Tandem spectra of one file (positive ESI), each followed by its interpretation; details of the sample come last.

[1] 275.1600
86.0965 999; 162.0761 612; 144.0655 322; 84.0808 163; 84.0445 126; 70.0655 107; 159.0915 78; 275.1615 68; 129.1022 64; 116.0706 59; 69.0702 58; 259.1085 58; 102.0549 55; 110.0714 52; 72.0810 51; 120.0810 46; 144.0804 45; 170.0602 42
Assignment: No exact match. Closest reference: Leu-Glu, CC(C)CC(N)C(=O)NC(CCC(=O)O)C(=O)O ([M+H]+ 261.1445), shifted by +14.0157 (+CH2). (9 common, 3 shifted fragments) That gives C12H22N2O5 ([M+H]+). Treat the relationship as a lead only. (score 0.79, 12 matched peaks). It comes off at 1.1 min.
Assigned peaks: 69.0702: C5H9+ | 70.0655: C4H8N+ | 72.0810: C4H10N+ | 84.0445: C4H6NO+ | 84.0808: C5H10N+ | 86.0965: C5H12N+ | 102.0549: C4H8NO2+ | 116.0706: C5H10NO2+ | 129.1022: C6H13N2O+ | 144.0655: C6H10NO3+ | 162.0761: C6H12NO4+ | 275.1615: precursor

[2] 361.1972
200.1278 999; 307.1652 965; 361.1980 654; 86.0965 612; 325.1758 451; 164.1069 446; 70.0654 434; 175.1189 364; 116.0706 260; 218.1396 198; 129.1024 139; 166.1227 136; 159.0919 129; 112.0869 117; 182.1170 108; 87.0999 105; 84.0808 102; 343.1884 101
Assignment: Ion C16H29N2O7+, likely [M+H]+ of C16H28N2O7; structure open. Class: Carboxylic acids and derivatives. Estimated probability 0.86. It comes off at 1.2 min.
Assigned peaks: 70.0654: C4H8N+ | 84.0808: C5H10N+ | 86.0965: C5H12N+ | 116.0706: C5H10NO2+ | 129.1024: C6H13N2O+ | 159.0919: C10H11N2+ | 164.1069: C10H14NO+ | 166.1227: C10H16NO+ | 182.1170: C10H16NO2+ | 200.1278: C10H18NO3+ | 218.1396: C10H20NO4+ | 307.1652: C16H23N2O4+ | 325.1758: C16H25N2O5+ | 361.1980: precursor

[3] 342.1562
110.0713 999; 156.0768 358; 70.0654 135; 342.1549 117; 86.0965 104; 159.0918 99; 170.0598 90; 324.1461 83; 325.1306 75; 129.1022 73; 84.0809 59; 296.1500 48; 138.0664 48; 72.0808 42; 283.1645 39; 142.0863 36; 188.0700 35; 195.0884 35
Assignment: Composition C17H20N5O3+; not identified further. Class: Carboxylic acids and derivatives. Estimated probability 0.99. It comes off at 1.2 min.
Assigned peaks: 70.0654: C4H8N+ | 72.0808: C4H10N+ | 84.0809: C5H10N+ | 86.0965: C5H12N+ | 110.0713: C5H8N3+ | 129.1022: C6H13N2O+ | 138.0664: C6H8N3O+ | 156.0768: C6H10N3O2+ | 159.0918: C10H11N2+ | 170.0598: C11H8NO+ | 296.1500: C16H18N5O+ | 324.1461: C17H18N5O2+ | 325.1306: C17H17N4O3+ | 342.1549: precursor

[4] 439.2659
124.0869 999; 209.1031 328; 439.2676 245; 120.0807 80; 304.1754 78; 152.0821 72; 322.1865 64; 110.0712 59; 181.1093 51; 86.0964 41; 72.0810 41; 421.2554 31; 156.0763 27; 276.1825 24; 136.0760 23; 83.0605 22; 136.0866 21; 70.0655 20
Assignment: Ion C20H35N6O5+, likely [M+H]+ of C20H34N6O5; structure open. Class: Polypeptides. Estimated probability 0.97. It comes off at 1.0 min.
Assigned peaks: 72.0810: C4H10N+ | 86.0964: C5H12N+ | 110.0712: C5H8N3+ | 120.0807: C8H10N+ | 124.0869: C6H10N3+ | 152.0821: C7H10N3O+ | 209.1031: C9H13N4O2+ | 322.1865: C15H24N5O3+ | 439.2676: precursor

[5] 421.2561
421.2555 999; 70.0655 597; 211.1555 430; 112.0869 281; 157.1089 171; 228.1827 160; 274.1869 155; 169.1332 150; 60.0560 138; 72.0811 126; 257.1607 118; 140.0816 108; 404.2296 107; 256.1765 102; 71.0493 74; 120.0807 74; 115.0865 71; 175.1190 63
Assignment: Ion C20H33N6O4+, likely [M+H]+ of C20H32N6O4; structure open. Class: Polypeptides. Estimated probability 0.99. It comes off at 1.2 min.
Assigned peaks: 70.0655: C4H8N+ | 71.0493: C4H7O+ | 72.0811: C4H10N+ | 112.0869: C5H10N3+ | 115.0865: C5H11N2O+ | 120.0807: C8H10N+ | 140.0816: C6H10N3O+ | 157.1089: C6H13N4O+ | 169.1332: C9H17N2O+ | 175.1190: C6H15N4O2+ | 211.1555: C10H19N4O+ | 228.1827: C10H22N5O+ | 256.1765: C11H22N5O2+ | 257.1607: C11H21N4O3+ | 274.1869: C11H24N5O3+ | 404.2296: C20H30N5O4+ | 421.2555: precursor
Possible structures for C20H32N6O4 [M+H]+ (probability): Arg-Val-Phe, CC(C)C(NC(=O)C(N)CCCN=C(N)N)C(=O)NC(Cc1ccccc1)C(=O)O: 49% | not listed: 51%

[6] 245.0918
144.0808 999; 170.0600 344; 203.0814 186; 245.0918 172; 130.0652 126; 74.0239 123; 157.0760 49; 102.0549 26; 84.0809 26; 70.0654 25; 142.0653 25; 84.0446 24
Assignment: Composition C13H13N2O3+; not identified further. This ion alone may not settle the call. Estimated probability 0.90. It comes off at 0.9 min.
Assigned peaks: 74.0239: C2H4NO2+ | 130.0652: C9H8N+ | 144.0808: C10H10N+ | 157.0760: C10H9N2+ | 170.0600: C11H8NO+ | 203.0814: C11H11N2O2+ | 245.0918: precursor

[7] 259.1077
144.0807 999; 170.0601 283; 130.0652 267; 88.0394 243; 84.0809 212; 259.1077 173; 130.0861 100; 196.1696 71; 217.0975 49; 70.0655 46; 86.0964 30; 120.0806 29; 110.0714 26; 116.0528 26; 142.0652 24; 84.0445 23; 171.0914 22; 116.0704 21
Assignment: Composition C14H15N2O3+; not identified further. Estimated probability 0.99. It comes off at 0.9 min.
Assigned peaks: 70.0655: C4H8N+ | 84.0809: C5H10N+ | 88.0394: C3H6NO2+ | 130.0652: C9H8N+ | 144.0807: C10H10N+ | 170.0601: C11H8NO+ | 217.0975: C12H13N2O2+ | 259.1077: precursor

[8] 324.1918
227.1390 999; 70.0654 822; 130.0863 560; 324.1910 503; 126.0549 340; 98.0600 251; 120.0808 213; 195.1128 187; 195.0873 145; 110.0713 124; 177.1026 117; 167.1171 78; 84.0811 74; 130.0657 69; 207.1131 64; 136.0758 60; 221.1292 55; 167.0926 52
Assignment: Composition C16H26N3O4+; not identified further. Estimated probability 1.00. It comes off at 0.8 min.
Assigned peaks: 70.0654: C4H8N+ | 84.0811: C5H10N+ | 98.0600: C5H8NO+ | 110.0713: C5H8N3+ | 120.0808: C8H10N+ | 126.0549: C6H8NO2+ | 130.0657: C9H8N+ | 130.0863: C6H12NO2+ | 136.0758: C8H10NO+ | 167.1171: C9H15N2O+ | 177.1026: C10H13N2O+ | 195.1128: C10H15N2O2+ | 207.1131: C11H15N2O2+ | 221.1292: C12H17N2O2+ | 227.1390: C11H19N2O3+ | 324.1910: precursor

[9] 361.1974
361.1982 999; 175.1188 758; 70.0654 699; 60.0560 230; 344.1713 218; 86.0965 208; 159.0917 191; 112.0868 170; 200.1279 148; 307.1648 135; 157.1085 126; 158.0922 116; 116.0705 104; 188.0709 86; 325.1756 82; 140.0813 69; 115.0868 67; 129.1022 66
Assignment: Ion C17H25N6O3+, likely [M+H]+ of C17H24N6O3; structure open. Class: Carboxylic acids and derivatives. Estimated probability 0.93. It comes off at 0.8 min.
Assigned peaks: 70.0654: C4H8N+ | 86.0965: C5H12N+ | 112.0868: C5H10N3+ | 115.0868: C5H11N2O+ | 116.0705: C5H10NO2+ | 129.1022: C6H13N2O+ | 140.0813: C6H10N3O+ | 157.1085: C6H13N4O+ | 158.0922: C6H12N3O2+ | 159.0917: C10H11N2+ | 175.1188: C6H15N4O2+ | 188.0709: C11H10NO2+ | 200.1279: C10H18NO3+ | 307.1648: C14H21N5O3+• | 344.1713: C17H22N5O3+ | 361.1982: precursor
Possible structures for C17H24N6O3 [M+H]+ (probability): N=C(N)NCCCC(N)C(=O)NC(Cc1c[nH]c2ccccc12)C(=O)O: 19% | not listed: 81%

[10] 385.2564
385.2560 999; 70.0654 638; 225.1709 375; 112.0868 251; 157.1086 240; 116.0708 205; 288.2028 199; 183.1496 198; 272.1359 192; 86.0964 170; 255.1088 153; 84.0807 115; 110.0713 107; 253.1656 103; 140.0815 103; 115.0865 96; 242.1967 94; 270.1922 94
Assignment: Ion C17H33N6O4+, likely [M+H]+ of C17H32N6O4; structure open. Class: Carboxylic acids and derivatives. Estimated probability 0.96. It comes off at 1.0 min.
Assigned peaks: 70.0654: C4H8N+ | 84.0807: C5H10N+ | 86.0964: C5H12N+ | 110.0713: C5H8N3+ | 112.0868: C5H10N3+ | 115.0865: C5H11N2O+ | 116.0708: C5H10NO2+ | 140.0815: C6H10N3O+ | 157.1086: C6H13N4O+ | 183.1496: C10H19N2O+ | 225.1709: C11H21N4O+ | 242.1967: C11H24N5O+ | 253.1656: C12H21N4O2+ | 255.1088: C10H15N4O4+ | 270.1922: C12H24N5O2+ | 272.1359: C10H18N5O4+ | 288.2028: C12H26N5O3+ | 385.2560: precursor

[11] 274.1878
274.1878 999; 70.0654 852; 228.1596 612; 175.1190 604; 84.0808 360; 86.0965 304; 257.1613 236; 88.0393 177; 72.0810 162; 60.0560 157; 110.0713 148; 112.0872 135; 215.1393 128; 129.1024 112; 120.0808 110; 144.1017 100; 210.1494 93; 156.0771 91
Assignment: Composition C11H24N5O3+; not identified further. Class: Carboxylic acids and derivatives. Estimated probability 0.98. Co-elutes with scan 5, which gives this ion as a fragment: possibly formed in the source. It comes off at 1.1 min.
Assigned peaks: 70.0654: C4H8N+ | 72.0810: C4H10N+ | 84.0808: C5H10N+ | 86.0965: C5H12N+ | 88.0393: C3H6NO2+ | 110.0713: C5H8N3+ | 112.0872: C5H10N3+ | 120.0808: C8H10N+ | 129.1024: C6H13N2O+ | 144.1017: C7H14NO2+ | 156.0771: C6H10N3O2+ | 175.1190: C6H15N4O2+ | 215.1393: C10H19N2O3+ | 257.1613: C11H21N4O3+ | 274.1878: precursor

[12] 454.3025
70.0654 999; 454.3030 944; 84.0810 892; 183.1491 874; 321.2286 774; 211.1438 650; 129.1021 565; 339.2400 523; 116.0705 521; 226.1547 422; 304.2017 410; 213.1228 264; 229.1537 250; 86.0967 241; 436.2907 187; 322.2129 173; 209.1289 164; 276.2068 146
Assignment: Ion C22H40N5O5+, likely [M+H]+ of C22H39N5O5; structure open. Class: Polypeptides. Estimated probability 0.97. It comes off at 1.0 min.
Assigned peaks: 70.0654: C4H8N+ | 84.0810: C5H10N+ | 86.0967: C5H12N+ | 116.0705: C5H10NO2+ | 129.1021: C6H13N2O+ | 183.1491: C10H19N2O+ | 209.1289: C11H17N2O2+ | 211.1438: C11H19N2O2+ | 213.1228: C10H17N2O3+ | 226.1547: C11H20N3O2+ | 276.2068: C16H26N3O+ | 304.2017: C17H26N3O2+ | 321.2286: C17H29N4O2+ | 322.2129: C17H28N3O3+ | 339.2400: C17H31N4O3+ | 436.2907: C22H38N5O4+ | 454.3030: precursor
Possible structures for C22H39N5O5 [M+H]+ (probability): CC(C)CC(NC(=O)C1CCCN1C(=O)C(N)CCCCN)C(=O)N1CCCC1C(=O)O (in silico): 7% | CCC(C)C(NC(=O)C1CCCN1C(=O)C(N)CCCCN)C(=O)N1CCCC1C(=O)O (in silico): 5% | not listed: 88%

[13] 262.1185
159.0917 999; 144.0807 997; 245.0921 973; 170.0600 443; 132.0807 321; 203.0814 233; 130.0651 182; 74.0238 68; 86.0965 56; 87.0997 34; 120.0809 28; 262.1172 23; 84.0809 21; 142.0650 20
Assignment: [M+H]+, C13H15N3O3, NC(Cc1c[nH]c2ccccc12)C(O)=NCC(=O)O, Trp-gly [level 2] A positional isomer or stereoisomer could give the same spectrum. Belongs to Organic acids and derivatives / Carboxylic acids and derivatives. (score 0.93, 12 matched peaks). It comes off at 0.9 min.
Assigned peaks: 74.0238: C2H4NO2+ | 130.0651: C9H8N+ indolylmethyl (quinolinium) | 132.0807: C9H10N+ (*Cc1c[nH]c2ccccc12) | 142.0650: C10H8N+ | 144.0807: C10H10N+ | 159.0917: C10H11N2+ (*C(N)Cc1c[nH]c2ccccc12) | 170.0600: C11H8NO+ | 203.0814: C11H11N2O2+ | 245.0921: C13H13N2O3+ | 262.1172: precursor

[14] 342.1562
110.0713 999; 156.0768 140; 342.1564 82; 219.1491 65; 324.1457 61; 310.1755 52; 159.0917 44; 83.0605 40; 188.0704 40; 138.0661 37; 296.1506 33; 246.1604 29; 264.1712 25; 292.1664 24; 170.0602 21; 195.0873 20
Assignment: C17H19N5O3, seen as [M+H]+. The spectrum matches His Trp from METLIN, NC(Cc1c[nH]cn1)C(=O)NC(Cc1c[nH]c2ccccc12)C(=O)O (MSI level 2). Class: Organic acids and derivatives > Carboxylic acids and derivatives. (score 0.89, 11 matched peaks). It comes off at 0.8 min.
Assigned peaks: 83.0605: C4H7N2+ (*Cc1c[nH]cn1) | 110.0713: C5H8N3+ histidine immonium | 138.0661: C6H8N3O+ (*C(=O)C(N)Cc1c[nH]cn1) | 156.0768: C6H10N3O2+ | 159.0917: C10H11N2+ tryptophan immonium | 188.0704: C11H10NO2+ (*C(Cc1c[nH]c2ccccc12)C(=O)O) | 195.0873: C8H11N4O2+ | 296.1506: C16H18N5O+ | 324.1457: C17H18N5O2+ | 342.1564: precursor

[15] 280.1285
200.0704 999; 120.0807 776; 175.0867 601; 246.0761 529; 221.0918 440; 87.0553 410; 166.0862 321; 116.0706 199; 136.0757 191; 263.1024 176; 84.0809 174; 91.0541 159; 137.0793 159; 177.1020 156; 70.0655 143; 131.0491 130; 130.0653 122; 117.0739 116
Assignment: [M+H]+ of asparaginyl-phenylalanine (C13H17N3O4); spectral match. NC(=O)CC(N)C(=O)NC(Cc1ccccc1)C(=O)O. Compound class: Carboxylic acids and derivatives. It comes off at 0.8 min.
Assigned peaks: 70.0655: C4H8N+ | 84.0809: C5H10N+ | 87.0553: C3H7N2O+ | 91.0541: C7H7+ benzyl/tropylium | 120.0807: C8H10N+ phenylalanine immonium | 130.0653: C9H8N+ | 131.0491: C9H7O+ | 166.0862: C9H12NO2+ (*NC(Cc1ccccc1)C(=O)O) | 175.0867: C10H11N2O+ | 177.1020: C10H13N2O+ | 200.0704: C12H10NO2+ | 221.0918: C11H13N2O3+ (*C(N)C(=O)NC(Cc1ccccc1)C(=O)O) | 263.1024: C13H15N2O4+

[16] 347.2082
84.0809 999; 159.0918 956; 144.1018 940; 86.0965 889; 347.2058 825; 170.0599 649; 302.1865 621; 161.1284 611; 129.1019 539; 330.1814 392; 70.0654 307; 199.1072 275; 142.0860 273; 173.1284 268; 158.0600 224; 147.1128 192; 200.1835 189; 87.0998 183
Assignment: C18H27N4O3+ fits the precursor and fragments; [M+H]+ of C18H26N4O3. Structure not assigned. It comes off at 1.1 min.
Assigned peaks: 70.0654: C4H8N+ | 84.0809: C5H10N+ | 86.0965: C5H12N+ | 129.1019: C6H13N2O+ | 142.0860: C7H12NO2+ | 144.1018: C7H14NO2+ | 147.1128: C6H15N2O2+ | 158.0600: C10H8NO+ | 159.0918: C10H11N2+ | 161.1284: C7H17N2O2+ | 170.0599: C11H8NO+ | 173.1284: C8H17N2O2+ | 199.1072: C9H15N2O3+ | 302.1865: C17H24N3O2+ | 330.1814: C18H24N3O3+ | 347.2058: precursor

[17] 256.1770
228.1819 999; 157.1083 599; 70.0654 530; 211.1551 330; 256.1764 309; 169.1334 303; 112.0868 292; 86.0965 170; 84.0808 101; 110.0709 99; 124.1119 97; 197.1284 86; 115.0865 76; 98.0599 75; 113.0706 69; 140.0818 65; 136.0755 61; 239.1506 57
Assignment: Ion formula probably C11H22N5O2+. Class: Carboxylic acids and derivatives. Estimated probability 0.66. It comes off at 1.2 min.
Assigned peaks: 70.0654: C4H8N+ | 84.0808: C5H10N+ | 86.0965: C5H12N+ | 98.0599: C5H8NO+ | 110.0709: C5H8N3+ | 112.0868: C5H10N3+ | 113.0706: C5H9N2O+ | 115.0865: C5H11N2O+ | 124.1119: C8H14N+ | 136.0755: C8H10NO+ | 140.0818: C6H10N3O+ | 157.1083: C6H13N4O+ | 169.1334: C9H17N2O+ | 197.1284: C10H17N2O2+ | 211.1551: C10H19N4O+ | 228.1819: C10H22N5O+ | 239.1506: C11H19N4O2+ | 256.1764: precursor

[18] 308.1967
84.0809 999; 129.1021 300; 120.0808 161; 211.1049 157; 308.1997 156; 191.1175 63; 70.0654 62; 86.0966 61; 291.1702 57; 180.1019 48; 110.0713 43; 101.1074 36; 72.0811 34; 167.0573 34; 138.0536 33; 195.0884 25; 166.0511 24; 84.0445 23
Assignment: Composition C16H26N3O3+; not identified further. Class: Carboxylic acids and derivatives. Estimated probability 1.00. It comes off at 1.0 min.
Assigned peaks: 70.0654: C4H8N+ | 84.0809: C5H10N+ | 86.0966: C5H12N+ | 110.0713: C5H8N3+ | 120.0808: C8H10N+ | 129.1021: C6H13N2O+ | 180.1019: C10H14NO2+ | 191.1175: C11H15N2O+ | 291.1702: C16H23N2O3+ | 308.1997: precursor

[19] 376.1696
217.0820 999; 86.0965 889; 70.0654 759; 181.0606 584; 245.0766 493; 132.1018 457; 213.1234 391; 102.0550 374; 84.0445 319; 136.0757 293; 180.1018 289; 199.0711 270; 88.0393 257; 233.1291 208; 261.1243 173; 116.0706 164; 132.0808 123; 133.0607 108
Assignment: Ion C15H26N3O8+, likely [M+H]+ of C15H25N3O8; structure open. Estimated probability 0.94. It comes off at 0.9 min.
Assigned peaks: 70.0654: C4H8N+ | 84.0445: C4H6NO+ | 86.0965: C5H12N+ | 88.0393: C3H6NO2+ | 102.0550: C4H8NO2+ | 116.0706: C5H10NO2+ | 132.0808: C9H10N+ | 132.1018: C6H14NO2+ | 133.0607: C4H9N2O3+ | 136.0757: C8H10NO+ | 180.1018: C10H14NO2+ | 181.0606: C8H9N2O3+ | 199.0711: C8H11N2O4+ | 213.1234: C10H17N2O3+ | 217.0820: C8H13N2O5+ | 233.1291: C13H17N2O2+ | 245.0766: C9H13N2O6+ | 261.1243: C14H17N2O3+
Possible structures for C15H25N3O8 [M+H]+ (probability): Asp-Glu-Ile, CCC(C)C(NC(=O)C(CCC(=O)O)NC(=O)C(N)CC(=O)O)C(=O)O: 9% | Asp-Glu-Leu, CC(C)CC(NC(=O)C(CCC(=O)O)NC(=O)C(N)CC(=O)O)C(=O)O: 8% | not listed: 83%

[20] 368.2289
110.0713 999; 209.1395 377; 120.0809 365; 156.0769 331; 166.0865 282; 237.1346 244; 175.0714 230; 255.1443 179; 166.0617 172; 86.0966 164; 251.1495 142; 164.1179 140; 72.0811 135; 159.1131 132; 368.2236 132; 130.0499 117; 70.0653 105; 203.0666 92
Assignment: Ion C17H30N5O4+, likely [M+H]+ of C17H29N5O4; structure open. Estimated probability 0.98. It comes off at 1.0 min.
Assigned peaks: 70.0653: C4H8N+ | 72.0811: C4H10N+ | 86.0966: C5H12N+ | 110.0713: C5H8N3+ | 120.0809: C8H10N+ | 130.0499: C5H8NO3+ | 156.0769: C6H10N3O2+ | 159.1131: C7H15N2O2+ | 164.1179: C9H14N3+ | 166.0617: C7H8N3O2+ | 166.0865: C9H12NO2+ | 175.0714: C6H11N2O4+ | 209.1395: C10H17N4O+ | 237.1346: C11H17N4O2+ | 251.1495: C12H19N4O2+ | 255.1443: C11H19N4O3+

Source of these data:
Source given for the study: environmental samples
Acquired on: Q Exactive
Sample: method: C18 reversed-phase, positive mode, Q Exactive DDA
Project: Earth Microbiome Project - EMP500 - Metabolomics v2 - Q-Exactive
